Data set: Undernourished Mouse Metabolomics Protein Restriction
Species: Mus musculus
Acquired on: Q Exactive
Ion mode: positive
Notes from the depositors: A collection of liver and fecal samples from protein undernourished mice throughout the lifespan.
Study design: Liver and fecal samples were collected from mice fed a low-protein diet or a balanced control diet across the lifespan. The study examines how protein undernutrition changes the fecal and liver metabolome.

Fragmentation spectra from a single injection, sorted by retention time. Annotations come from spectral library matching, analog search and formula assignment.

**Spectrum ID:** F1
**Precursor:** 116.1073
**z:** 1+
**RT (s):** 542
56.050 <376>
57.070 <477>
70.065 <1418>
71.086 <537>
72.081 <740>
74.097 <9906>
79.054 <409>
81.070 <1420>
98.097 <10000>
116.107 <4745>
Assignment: Composition C6H14NO+; not identified further.
Peaks: 116.107: C6H14NO+ precursor; 98.097: C6H12N+ (H2O lost); 81.070: C6H9+ (H2O + NH3 lost); 74.097: C4H12N+ (C2H2O lost); 72.081: C4H10N+ (C2H4O lost); 71.086: C5H11+ (CH3NO lost); 70.065: C4H8N+ (C2H6O lost); 57.070: C4H9+ (C2H5NO lost)

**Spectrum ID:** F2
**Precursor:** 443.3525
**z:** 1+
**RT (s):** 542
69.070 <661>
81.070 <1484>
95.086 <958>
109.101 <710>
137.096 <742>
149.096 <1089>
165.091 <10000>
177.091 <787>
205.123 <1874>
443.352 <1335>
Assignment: Composition C29H47O3+; not identified further. Likely class: Prenol lipids.
Peaks: 443.352: C29H47O3+ precursor; 205.123: C13H17O2+; 177.091: C11H13O2+; 165.091: C10H13O2+; 149.096: C10H13O+; 137.096: C9H13O+; 109.101: C8H13+; 95.086: C7H11+; 81.070: C6H9+; 69.070: C5H9+

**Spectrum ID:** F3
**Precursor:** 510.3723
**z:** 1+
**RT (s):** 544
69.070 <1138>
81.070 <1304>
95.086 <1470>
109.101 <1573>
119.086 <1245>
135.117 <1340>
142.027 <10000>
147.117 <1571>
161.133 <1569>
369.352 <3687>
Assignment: C29H52NO4P, [M+H]+: CC(C)CCCC(C)C1CCC2C3CC=C4CC(OP(=O)(O)OCCN)CCC4(C)C3CCC12C or an isomer (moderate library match).
Peaks: 369.352: C27H45+ (C2H8NO4P lost); 161.133: C12H17+; 147.117: C11H15+; 142.027: C2H9NO4P+; 135.117: C10H15+; 119.086: C9H11+; 109.101: C8H13+; 95.086: C7H11+; 81.070: C6H9+; 69.070: C5H9+

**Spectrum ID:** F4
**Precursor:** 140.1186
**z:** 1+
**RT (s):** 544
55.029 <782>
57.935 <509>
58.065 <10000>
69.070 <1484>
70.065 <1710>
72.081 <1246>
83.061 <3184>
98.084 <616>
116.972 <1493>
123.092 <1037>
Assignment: Ion C7H14N3+, likely [M+H]+ of C7H13N3; structure open.
Peaks: 123.092: C7H11N2+ (NH3 lost); 83.061: C4H7N2+ (C3H7N lost); 72.081: C4H10N+ (C3H4N2 lost); 70.065: C4H8N+ (C3H6N2 lost); 69.070: C5H9+ (C2H5N3 lost); 58.065: C3H8N+ (C4H6N2 lost); 55.029: C2H3N2+ (C5H11N lost)
Ranked candidates for C7H13N3 [M+H]+: 23% Triazabicyclodecene, C1CN=C2NCCCN2C1; 77% none of these

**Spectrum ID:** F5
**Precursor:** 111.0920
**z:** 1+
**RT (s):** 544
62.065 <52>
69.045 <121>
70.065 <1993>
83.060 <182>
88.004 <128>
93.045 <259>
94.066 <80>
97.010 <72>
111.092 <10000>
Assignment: Composition C6H11N2+; not identified further.
Peaks: 111.092: C6H11N2+ precursor; 94.066: C6H8N+ (NH3 lost); 83.060: C4H7N2+ (C2H4 lost); 70.065: C4H8N+ (C2H3N lost); 69.045: C3H5N2+ (C3H6 lost)

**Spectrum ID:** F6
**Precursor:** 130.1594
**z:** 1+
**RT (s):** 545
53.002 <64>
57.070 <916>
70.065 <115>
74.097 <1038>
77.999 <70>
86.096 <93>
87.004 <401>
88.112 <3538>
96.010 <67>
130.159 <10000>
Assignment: Composition C8H20N+; not identified further. Likely class: Organonitrogen compounds.
Peaks: 130.159: C8H20N+ precursor; 88.112: C5H14N+ (C3H6 lost); 74.097: C4H12N+ (C4H8 lost); 57.070: C4H9+ (C4H11N lost)

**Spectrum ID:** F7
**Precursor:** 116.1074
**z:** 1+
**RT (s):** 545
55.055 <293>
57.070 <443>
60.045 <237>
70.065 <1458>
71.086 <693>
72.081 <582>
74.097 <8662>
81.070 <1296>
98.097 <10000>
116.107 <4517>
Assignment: Composition C6H14NO+; not identified further.
Peaks: 116.107: C6H14NO+ precursor; 98.097: C6H12N+ (H2O lost); 81.070: C6H9+ (H2O + NH3 lost); 74.097: C4H12N+ (C2H2O lost); 72.081: C4H10N+ (C2H4O lost); 71.086: C5H11+ (CH3NO lost); 70.065: C4H8N+ (C2H6O lost); 57.070: C4H9+ (C2H5NO lost)

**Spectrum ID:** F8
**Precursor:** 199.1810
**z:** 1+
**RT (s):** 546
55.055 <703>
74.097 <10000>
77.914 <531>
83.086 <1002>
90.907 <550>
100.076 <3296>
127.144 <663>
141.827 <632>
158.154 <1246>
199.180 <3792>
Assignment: Ion C11H23N2O+, likely [M+H]+ of C11H22N2O; structure open. Likely class: Organic carbonic acids and derivatives.
Peaks: 199.180: C11H23N2O+ precursor; 158.154: C9H20NO+ (C2H3N lost); 100.076: C5H10NO+ (C6H13N lost); 83.086: C6H11+ (C5H12N2O lost); 74.097: C4H12N+ (C7H11NO lost); 55.055: C4H7+ (C7H16N2O lost)
Ranked candidates for C11H22N2O [M+H]+: 20% 3-cyclohexyl-1,1-diethylurea, CCN(CC)C(=O)NC1CCCCC1; 80% none of these

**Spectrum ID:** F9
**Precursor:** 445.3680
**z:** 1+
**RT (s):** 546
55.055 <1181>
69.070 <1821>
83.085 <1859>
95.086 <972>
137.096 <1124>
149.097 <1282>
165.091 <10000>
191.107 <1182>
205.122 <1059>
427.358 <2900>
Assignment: Composition C29H49O3+; not identified further. Likely class: Prenol lipids.
Peaks: 427.358: C29H47O2+ (H2O lost); 205.122: C13H17O2+; 191.107: C12H15O2+; 165.091: C10H13O2+; 149.097: C10H13O+; 137.096: C9H13O+; 95.086: C7H11+; 83.085: C6H11+; 69.070: C5H9+; 55.055: C4H7+

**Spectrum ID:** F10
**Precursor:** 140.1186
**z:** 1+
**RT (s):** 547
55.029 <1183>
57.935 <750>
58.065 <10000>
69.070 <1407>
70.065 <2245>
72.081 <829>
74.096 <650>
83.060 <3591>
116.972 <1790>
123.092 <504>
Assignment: Ion C7H14N3+, likely [M+H]+ of C7H13N3; structure open.
Peaks: 123.092: C7H11N2+ (NH3 lost); 83.060: C4H7N2+ (C3H7N lost); 74.096: C4H12N+ (C3H2N2 lost); 72.081: C4H10N+ (C3H4N2 lost); 70.065: C4H8N+ (C3H6N2 lost); 69.070: C5H9+ (C2H5N3 lost); 58.065: C3H8N+ (C4H6N2 lost); 55.029: C2H3N2+ (C5H11N lost)
Ranked candidates for C7H13N3 [M+H]+: 23% Triazabicyclodecene, C1CN=C2NCCCN2C1; 77% none of these

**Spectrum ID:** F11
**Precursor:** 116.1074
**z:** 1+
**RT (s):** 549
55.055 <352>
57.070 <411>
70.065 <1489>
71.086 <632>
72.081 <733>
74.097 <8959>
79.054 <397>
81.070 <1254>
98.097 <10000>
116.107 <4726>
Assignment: Composition C6H14NO+; not identified further.
Peaks: 116.107: C6H14NO+ precursor; 98.097: C6H12N+ (H2O lost); 81.070: C6H9+ (H2O + NH3 lost); 74.097: C4H12N+ (C2H2O lost); 72.081: C4H10N+ (C2H4O lost); 71.086: C5H11+ (CH3NO lost); 70.065: C4H8N+ (C2H6O lost); 57.070: C4H9+ (C2H5NO lost)

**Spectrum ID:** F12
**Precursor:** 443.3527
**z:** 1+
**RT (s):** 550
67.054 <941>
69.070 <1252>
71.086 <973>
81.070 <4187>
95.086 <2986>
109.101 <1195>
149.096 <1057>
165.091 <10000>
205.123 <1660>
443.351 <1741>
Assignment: Composition C29H47O3+; not identified further. Likely class: Prenol lipids.
Peaks: 443.351: C29H47O3+ precursor; 205.123: C13H17O2+; 165.091: C10H13O2+; 149.096: C10H13O+; 109.101: C8H13+; 95.086: C7H11+; 81.070: C6H9+; 71.086: C5H11+; 69.070: C5H9+; 67.054: C5H7+
Ranked candidates: 17% 13'-carboxy-alpha-tocopherol, Cc1c(C)c2c(c(C)c1O)CCC(C)(CCCC(C)CCCC(C)CCCC(C)C(=O)O)O2 as [M+H-H2O]+; 6% CC(C)=CCCC(C)=CCCC(C)=CCCC(C)(O)CCc1c(C)c(O)c(C)c(C)c1O as [M+H]+; 4% CC(C=O)=CCCC(C)CCCC(C)CCCC1(C)CCc2c(C)c(O)c(C)c(C)c2O1 as [M+H]+ (in silico); 73% none of these

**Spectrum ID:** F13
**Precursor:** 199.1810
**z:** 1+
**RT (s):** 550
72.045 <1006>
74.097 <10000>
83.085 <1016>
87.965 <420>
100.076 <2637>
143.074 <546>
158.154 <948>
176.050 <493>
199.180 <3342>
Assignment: Ion C11H23N2O+, likely [M+H]+ of C11H22N2O; structure open. Likely class: Organic carbonic acids and derivatives.
Peaks: 199.180: C11H23N2O+ precursor; 158.154: C9H20NO+ (C2H3N lost); 100.076: C5H10NO+ (C6H13N lost); 83.085: C6H11+ (C5H12N2O lost); 74.097: C4H12N+ (C7H11NO lost); 72.045: C3H6NO+ (C8H17N lost)
Ranked candidates for C11H22N2O [M+H]+: 20% 3-cyclohexyl-1,1-diethylurea, CCN(CC)C(=O)NC1CCCCC1; 80% none of these

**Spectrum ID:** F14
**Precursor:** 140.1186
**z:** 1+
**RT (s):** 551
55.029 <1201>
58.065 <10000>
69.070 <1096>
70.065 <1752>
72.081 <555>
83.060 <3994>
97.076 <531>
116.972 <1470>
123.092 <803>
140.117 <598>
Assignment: Ion C7H14N3+, likely [M+H]+ of C7H13N3; structure open.
Peaks: 140.117: C7H14N3+ precursor; 123.092: C7H11N2+ (NH3 lost); 97.076: C5H9N2+ (C2H5N lost); 83.060: C4H7N2+ (C3H7N lost); 72.081: C4H10N+ (C3H4N2 lost); 70.065: C4H8N+ (C3H6N2 lost); 69.070: C5H9+ (C2H5N3 lost); 58.065: C3H8N+ (C4H6N2 lost); 55.029: C2H3N2+ (C5H11N lost)
Ranked candidates for C7H13N3 [M+H]+: 23% Triazabicyclodecene, C1CN=C2NCCCN2C1; 77% none of these

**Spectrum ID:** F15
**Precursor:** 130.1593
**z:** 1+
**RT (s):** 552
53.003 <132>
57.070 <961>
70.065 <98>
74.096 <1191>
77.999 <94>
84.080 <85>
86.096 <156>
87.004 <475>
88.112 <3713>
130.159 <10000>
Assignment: Composition C8H20N+; not identified further. Likely class: Organonitrogen compounds.
Peaks: 130.159: C8H20N+ precursor; 88.112: C5H14N+ (C3H6 lost); 86.096: C5H12N+ (C3H8 lost); 74.096: C4H12N+ (C4H8 lost); 57.070: C4H9+ (C4H11N lost)

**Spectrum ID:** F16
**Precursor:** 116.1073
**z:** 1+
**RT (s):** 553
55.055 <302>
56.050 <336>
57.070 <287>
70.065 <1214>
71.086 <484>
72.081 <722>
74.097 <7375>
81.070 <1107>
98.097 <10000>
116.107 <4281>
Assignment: Composition C6H14NO+; not identified further.
Peaks: 116.107: C6H14NO+ precursor; 98.097: C6H12N+ (H2O lost); 81.070: C6H9+ (H2O + NH3 lost); 74.097: C4H12N+ (C2H2O lost); 72.081: C4H10N+ (C2H4O lost); 71.086: C5H11+ (CH3NO lost); 70.065: C4H8N+ (C2H6O lost)

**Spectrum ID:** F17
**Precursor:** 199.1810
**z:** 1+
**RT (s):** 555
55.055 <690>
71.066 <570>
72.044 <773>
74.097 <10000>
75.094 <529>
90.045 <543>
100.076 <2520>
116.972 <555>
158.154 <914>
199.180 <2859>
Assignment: Ion C11H23N2O+, likely [M+H]+ of C11H22N2O; structure open.
Peaks: 199.180: C11H23N2O+ precursor; 158.154: C9H20NO+ (C2H3N lost); 100.076: C5H10NO+ (C6H13N lost); 74.097: C4H12N+ (C7H11NO lost); 72.044: C3H6NO+ (C8H17N lost); 55.055: C4H7+ (C7H16N2O lost)
Ranked candidates for C11H22N2O [M+H]+: 20% 3-cyclohexyl-1,1-diethylurea, CCN(CC)C(=O)NC1CCCCC1; 80% none of these

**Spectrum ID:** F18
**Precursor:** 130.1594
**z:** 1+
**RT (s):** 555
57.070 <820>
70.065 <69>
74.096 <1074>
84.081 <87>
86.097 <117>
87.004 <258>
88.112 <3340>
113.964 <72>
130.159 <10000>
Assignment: Composition C8H20N+; not identified further. Likely class: Organonitrogen compounds.
Peaks: 130.159: C8H20N+ precursor; 88.112: C5H14N+ (C3H6 lost); 74.096: C4H12N+ (C4H8 lost); 57.070: C4H9+ (C4H11N lost)

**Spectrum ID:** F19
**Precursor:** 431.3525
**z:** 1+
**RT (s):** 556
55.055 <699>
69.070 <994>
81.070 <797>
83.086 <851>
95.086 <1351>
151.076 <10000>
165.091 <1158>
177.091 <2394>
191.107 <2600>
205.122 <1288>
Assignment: Composition C28H47O3+; not identified further.
Peaks: 205.122: C13H17O2+; 191.107: C12H15O2+; 177.091: C11H13O2+; 165.091: C10H13O2+; 151.076: C9H11O2+; 95.086: C7H11+; 83.086: C6H11+; 81.070: C6H9+; 69.070: C5H9+; 55.055: C4H7+

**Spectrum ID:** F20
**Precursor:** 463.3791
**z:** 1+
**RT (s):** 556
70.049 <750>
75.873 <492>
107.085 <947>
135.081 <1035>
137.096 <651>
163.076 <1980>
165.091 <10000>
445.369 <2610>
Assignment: Ion C29H51O4+, likely [M+H]+ of C29H50O4; structure open.
Peaks: 445.369: C29H49O3+ (H2O lost); 165.091: C10H13O2+; 163.076: C10H11O2+; 137.096: C9H13O+; 135.081: C9H11O+; 107.085: C8H11+
Ranked candidates for C29H50O4 [M+H]+: 31% CC1=C(C)C(=O)C(CCC(C)(O)CCCC(C)CCCC(C)CCCC(C)CO)=C(C)C1=O; 5% CC1=C(C)C(=O)C(CCC(C)(O)CCCC(C)CCCC(C)CCCC(C)(C)O)=C(C)C1=O; 4% CC1=C(CCC(C)(O)CCCC(C)CCCC(C)CCCC(C)C)C(=O)C2(C)OC2(C)C1=O; 3% Cc1c(C)c2c(c(C)c1O)CCC(C)(CCCC(C)CC(O)CC(C)CCCC(C)(C)O)O2; 57% none of these

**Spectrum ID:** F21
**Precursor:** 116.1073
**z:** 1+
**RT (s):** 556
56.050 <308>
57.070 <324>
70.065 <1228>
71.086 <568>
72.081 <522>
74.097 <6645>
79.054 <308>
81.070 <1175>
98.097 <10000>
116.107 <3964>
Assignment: Composition C6H14NO+; not identified further.
Peaks: 116.107: C6H14NO+ precursor; 98.097: C6H12N+ (H2O lost); 81.070: C6H9+ (H2O + NH3 lost); 74.097: C4H12N+ (C2H2O lost); 72.081: C4H10N+ (C2H4O lost); 71.086: C5H11+ (CH3NO lost); 70.065: C4H8N+ (C2H6O lost)

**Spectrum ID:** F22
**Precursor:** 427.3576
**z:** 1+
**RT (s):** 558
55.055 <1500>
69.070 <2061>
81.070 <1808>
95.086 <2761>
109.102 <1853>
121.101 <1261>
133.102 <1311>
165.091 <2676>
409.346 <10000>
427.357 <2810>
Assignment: Composition C29H47O2+; not identified further.
Peaks: 427.357: C29H47O2+ precursor; 409.346: C29H45O+ (H2O lost); 165.091: C10H13O2+; 133.102: C10H13+; 121.101: C9H13+; 109.102: C8H13+; 95.086: C7H11+; 81.070: C6H9+; 69.070: C5H9+; 55.055: C4H7+

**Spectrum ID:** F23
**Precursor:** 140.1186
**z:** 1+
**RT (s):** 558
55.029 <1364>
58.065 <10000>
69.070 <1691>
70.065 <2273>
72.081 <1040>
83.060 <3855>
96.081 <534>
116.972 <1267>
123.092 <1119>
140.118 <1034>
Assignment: Ion C7H14N3+, likely [M+H]+ of C7H13N3; structure open.
Peaks: 140.118: C7H14N3+ precursor; 123.092: C7H11N2+ (NH3 lost); 96.081: C6H10N+ (CH4N2 lost); 83.060: C4H7N2+ (C3H7N lost); 72.081: C4H10N+ (C3H4N2 lost); 70.065: C4H8N+ (C3H6N2 lost); 69.070: C5H9+ (C2H5N3 lost); 58.065: C3H8N+ (C4H6N2 lost); 55.029: C2H3N2+ (C5H11N lost)
Ranked candidates for C7H13N3 [M+H]+: 23% Triazabicyclodecene, C1CN=C2NCCCN2C1; 77% none of these

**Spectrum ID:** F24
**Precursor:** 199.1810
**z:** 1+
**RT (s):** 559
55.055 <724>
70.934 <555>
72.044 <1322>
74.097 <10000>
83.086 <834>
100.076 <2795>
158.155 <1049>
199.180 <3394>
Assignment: Ion C11H23N2O+, likely [M+H]+ of C11H22N2O; structure open. Likely class: Organic carbonic acids and derivatives.
Peaks: 199.180: C11H23N2O+ precursor; 158.155: C9H20NO+ (C2H3N lost); 100.076: C5H10NO+ (C6H13N lost); 83.086: C6H11+ (C5H12N2O lost); 74.097: C4H12N+ (C7H11NO lost); 72.044: C3H6NO+ (C8H17N lost); 55.055: C4H7+ (C7H16N2O lost)
Ranked candidates for C11H22N2O [M+H]+: 20% 3-cyclohexyl-1,1-diethylurea, CCN(CC)C(=O)NC1CCCCC1; 80% none of these

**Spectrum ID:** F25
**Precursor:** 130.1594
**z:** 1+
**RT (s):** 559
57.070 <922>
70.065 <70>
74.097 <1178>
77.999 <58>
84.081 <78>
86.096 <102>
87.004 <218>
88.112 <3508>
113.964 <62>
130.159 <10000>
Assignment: Composition C8H20N+; not identified further. Likely class: Organonitrogen compounds.
Peaks: 130.159: C8H20N+ precursor; 88.112: C5H14N+ (C3H6 lost); 74.097: C4H12N+ (C4H8 lost); 57.070: C4H9+ (C4H11N lost)

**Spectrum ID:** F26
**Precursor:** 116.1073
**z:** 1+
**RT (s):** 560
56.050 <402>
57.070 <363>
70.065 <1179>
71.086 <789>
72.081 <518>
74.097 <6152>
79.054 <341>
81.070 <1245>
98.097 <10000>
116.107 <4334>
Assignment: Composition C6H14NO+; not identified further.
Peaks: 116.107: C6H14NO+ precursor; 98.097: C6H12N+ (H2O lost); 81.070: C6H9+ (H2O + NH3 lost); 74.097: C4H12N+ (C2H2O lost); 72.081: C4H10N+ (C2H4O lost); 71.086: C5H11+ (CH3NO lost); 70.065: C4H8N+ (C2H6O lost); 56.050: C3H6N+ (C3H8O lost)

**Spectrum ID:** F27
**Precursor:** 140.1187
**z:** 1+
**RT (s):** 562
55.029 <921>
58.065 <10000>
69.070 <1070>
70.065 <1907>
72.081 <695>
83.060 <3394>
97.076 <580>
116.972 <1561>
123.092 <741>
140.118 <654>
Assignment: Ion C7H14N3+, likely [M+H]+ of C7H13N3; structure open.
Peaks: 140.118: C7H14N3+ precursor; 123.092: C7H11N2+ (NH3 lost); 97.076: C5H9N2+ (C2H5N lost); 83.060: C4H7N2+ (C3H7N lost); 72.081: C4H10N+ (C3H4N2 lost); 70.065: C4H8N+ (C3H6N2 lost); 69.070: C5H9+ (C2H5N3 lost); 58.065: C3H8N+ (C4H6N2 lost); 55.029: C2H3N2+ (C5H11N lost)
Ranked candidates for C7H13N3 [M+H]+: 23% Triazabicyclodecene, C1CN=C2NCCCN2C1; 77% none of these

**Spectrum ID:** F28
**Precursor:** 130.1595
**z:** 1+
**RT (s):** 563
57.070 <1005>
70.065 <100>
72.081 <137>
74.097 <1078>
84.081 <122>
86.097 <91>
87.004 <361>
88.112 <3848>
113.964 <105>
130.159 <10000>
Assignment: Composition C8H20N+; not identified further. Likely class: Organonitrogen compounds.
Peaks: 130.159: C8H20N+ precursor; 88.112: C5H14N+ (C3H6 lost); 74.097: C4H12N+ (C4H8 lost); 57.070: C4H9+ (C4H11N lost)

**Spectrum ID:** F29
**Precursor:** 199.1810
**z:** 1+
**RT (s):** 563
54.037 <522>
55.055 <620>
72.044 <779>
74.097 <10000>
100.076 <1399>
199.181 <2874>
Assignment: Ion C11H23N2O+, likely [M+H]+ of C11H22N2O; structure open. Likely class: Organic carbonic acids and derivatives.
Peaks: 199.181: C11H23N2O+ precursor; 100.076: C5H10NO+ (C6H13N lost); 74.097: C4H12N+ (C7H11NO lost); 72.044: C3H6NO+ (C8H17N lost); 55.055: C4H7+ (C7H16N2O lost)
Ranked candidates for C11H22N2O [M+H]+: 20% 3-cyclohexyl-1,1-diethylurea, CCN(CC)C(=O)NC1CCCCC1; 80% none of these

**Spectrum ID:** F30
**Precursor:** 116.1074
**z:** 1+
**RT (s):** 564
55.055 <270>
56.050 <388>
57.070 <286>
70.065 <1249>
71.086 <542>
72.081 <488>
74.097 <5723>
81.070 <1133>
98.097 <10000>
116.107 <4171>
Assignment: Composition C6H14NO+; not identified further.
Peaks: 116.107: C6H14NO+ precursor; 98.097: C6H12N+ (H2O lost); 81.070: C6H9+ (H2O + NH3 lost); 74.097: C4H12N+ (C2H2O lost); 72.081: C4H10N+ (C2H4O lost); 71.086: C5H11+ (CH3NO lost); 70.065: C4H8N+ (C2H6O lost)

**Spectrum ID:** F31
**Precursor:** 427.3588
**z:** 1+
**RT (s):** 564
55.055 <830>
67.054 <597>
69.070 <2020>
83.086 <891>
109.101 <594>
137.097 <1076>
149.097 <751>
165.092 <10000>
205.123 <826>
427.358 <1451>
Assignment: Composition C29H47O2+; not identified further. Likely class: Prenol lipids.
Peaks: 427.358: C29H47O2+ precursor; 205.123: C13H17O2+; 165.092: C10H13O2+; 149.097: C10H13O+; 137.097: C9H13O+; 109.101: C8H13+; 83.086: C6H11+; 69.070: C5H9+; 67.054: C5H7+; 55.055: C4H7+

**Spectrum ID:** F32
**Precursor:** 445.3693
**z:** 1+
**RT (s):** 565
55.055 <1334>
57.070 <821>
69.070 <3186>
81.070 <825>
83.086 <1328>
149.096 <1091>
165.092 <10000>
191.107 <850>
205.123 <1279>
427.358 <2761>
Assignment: Composition C29H49O3+; not identified further.
Peaks: 427.358: C29H47O2+ (H2O lost); 205.123: C13H17O2+; 191.107: C12H15O2+; 165.092: C10H13O2+; 149.096: C10H13O+; 83.086: C6H11+; 81.070: C6H9+; 69.070: C5H9+; 57.070: C4H9+; 55.055: C4H7+

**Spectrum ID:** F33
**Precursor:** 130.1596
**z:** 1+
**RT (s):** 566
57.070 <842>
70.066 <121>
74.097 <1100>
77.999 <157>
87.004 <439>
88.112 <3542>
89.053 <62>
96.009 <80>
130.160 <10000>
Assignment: Composition C8H20N+; not identified further. Likely class: Organonitrogen compounds.
Peaks: 130.160: C8H20N+ precursor; 88.112: C5H14N+ (C3H6 lost); 74.097: C4H12N+ (C4H8 lost); 57.070: C4H9+ (C4H11N lost)

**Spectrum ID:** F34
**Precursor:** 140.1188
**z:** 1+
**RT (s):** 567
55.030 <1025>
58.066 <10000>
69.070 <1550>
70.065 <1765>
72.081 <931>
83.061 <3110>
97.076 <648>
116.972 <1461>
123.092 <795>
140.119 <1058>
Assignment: Ion C7H14N3+, likely [M+H]+ of C7H13N3; structure open.
Peaks: 140.119: C7H14N3+ precursor; 123.092: C7H11N2+ (NH3 lost); 97.076: C5H9N2+ (C2H5N lost); 83.061: C4H7N2+ (C3H7N lost); 72.081: C4H10N+ (C3H4N2 lost); 70.065: C4H8N+ (C3H6N2 lost); 69.070: C5H9+ (C2H5N3 lost); 58.066: C3H8N+ (C4H6N2 lost); 55.030: C2H3N2+ (C5H11N lost)
Ranked candidates for C7H13N3 [M+H]+: 23% Triazabicyclodecene, C1CN=C2NCCCN2C1; 77% none of these

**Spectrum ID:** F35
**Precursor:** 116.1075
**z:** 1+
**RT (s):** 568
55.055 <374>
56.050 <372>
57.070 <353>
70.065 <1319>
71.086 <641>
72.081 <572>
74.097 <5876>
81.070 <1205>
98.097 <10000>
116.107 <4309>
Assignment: Composition C6H14NO+; not identified further.
Peaks: 116.107: C6H14NO+ precursor; 98.097: C6H12N+ (H2O lost); 81.070: C6H9+ (H2O + NH3 lost); 74.097: C4H12N+ (C2H2O lost); 72.081: C4H10N+ (C2H4O lost); 71.086: C5H11+ (CH3NO lost); 70.065: C4H8N+ (C2H6O lost)

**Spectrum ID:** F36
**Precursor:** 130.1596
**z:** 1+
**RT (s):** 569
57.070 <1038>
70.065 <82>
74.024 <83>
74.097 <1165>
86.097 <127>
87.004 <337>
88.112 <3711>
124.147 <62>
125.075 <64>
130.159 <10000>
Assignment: Composition C8H20N+; not identified further. Likely class: Organonitrogen compounds.
Peaks: 130.159: C8H20N+ precursor; 88.112: C5H14N+ (C3H6 lost); 74.097: C4H12N+ (C4H8 lost); 57.070: C4H9+ (C4H11N lost)

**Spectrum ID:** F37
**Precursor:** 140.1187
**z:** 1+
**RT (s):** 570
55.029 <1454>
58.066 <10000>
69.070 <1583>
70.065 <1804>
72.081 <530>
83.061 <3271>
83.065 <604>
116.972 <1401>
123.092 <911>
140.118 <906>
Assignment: Ion C7H14N3+, likely [M+H]+ of C7H13N3; structure open.
Peaks: 140.118: C7H14N3+ precursor; 123.092: C7H11N2+ (NH3 lost); 83.061: C4H7N2+ (C3H7N lost); 72.081: C4H10N+ (C3H4N2 lost); 70.065: C4H8N+ (C3H6N2 lost); 69.070: C5H9+ (C2H5N3 lost); 58.066: C3H8N+ (C4H6N2 lost); 55.029: C2H3N2+ (C5H11N lost)
Ranked candidates for C7H13N3 [M+H]+: 23% Triazabicyclodecene, C1CN=C2NCCCN2C1; 77% none of these

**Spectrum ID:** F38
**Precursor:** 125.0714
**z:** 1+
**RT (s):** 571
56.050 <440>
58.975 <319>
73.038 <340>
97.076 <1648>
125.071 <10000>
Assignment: Ion C6H9N2O+, likely [M+H]+ of C6H8N2O; structure open.
Peaks: 125.071: C6H9N2O+ precursor; 97.076: C5H9N2+ (CO lost); 56.050: C3H6N+ (C3H3NO lost)
Ranked candidates: 17% 1,3-dimethylimidazol-1-ium-4-carbaldehyde, Cn1c[n+](C)cc1C=O as [M]+; 8% 1-ethenyl-3-methylimidazol-2-one, C=Cn1ccn(C)c1=O as [M+H]+; 75% none of these
